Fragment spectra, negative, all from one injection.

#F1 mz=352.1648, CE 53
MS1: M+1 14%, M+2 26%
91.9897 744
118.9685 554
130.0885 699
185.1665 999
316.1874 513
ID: Ion C14H27ClN3O5-, likely [M+Cl]- of C14H27N3O5; structure open. This ion alone may not settle the call. tR 526 s.
Peak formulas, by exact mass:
- 316.1874: C14H26N3O5- (HCl lost)
- 185.1665: C10H21N2O-

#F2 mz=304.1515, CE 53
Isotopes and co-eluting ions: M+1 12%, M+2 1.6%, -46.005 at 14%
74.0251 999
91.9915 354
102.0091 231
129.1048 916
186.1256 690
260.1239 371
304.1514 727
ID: The ion is C12H22N3O6-. tR 670 s.
Peak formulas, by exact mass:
- 304.1514: C12H22N3O6- precursor
- 186.1256: C8H16N3O2-
- 74.0251: C2H4NO2-

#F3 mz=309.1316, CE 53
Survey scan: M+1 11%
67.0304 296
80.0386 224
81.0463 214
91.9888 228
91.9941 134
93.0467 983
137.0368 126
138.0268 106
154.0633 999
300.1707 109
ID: The ion is C12H17N6O4-. This ion alone may not settle the call. tR 966 s.
Peak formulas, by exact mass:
- 93.0467: C5H5N2-
- 81.0463: C4H5N2-
- 80.0386: C4H4N2-•
- 67.0304: C3H3N2-

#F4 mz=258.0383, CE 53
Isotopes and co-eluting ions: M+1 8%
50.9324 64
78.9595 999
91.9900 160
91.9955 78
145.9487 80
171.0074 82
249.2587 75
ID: The ion is C6H13NO8P-. tR 801 s.
Candidates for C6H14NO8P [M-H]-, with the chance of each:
- 0.14 Glucosamine-1P, NC1C(OP(=O)(O)O)OC(CO)C(O)C1O
- 0.12 glycero-3-phosphoserine, NC(COP(=O)(O)OCC(O)CO)C(=O)O
- 0.74 not listed
Peak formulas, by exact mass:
- 171.0074: C3H8O6P- (C3H5NO2 lost)
- 78.9595: O3P-

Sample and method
MS platform: Thermo Q Exactive Orbitrap
Run type: pooled QC
Sample metadata: sample source: Quality Control; treatment group: Quality Control; material: Duodenum; chromatography: HILIC; Merck SeQuant ZIC-HILIC (150 x 2.1 mm, 5 µm)
Data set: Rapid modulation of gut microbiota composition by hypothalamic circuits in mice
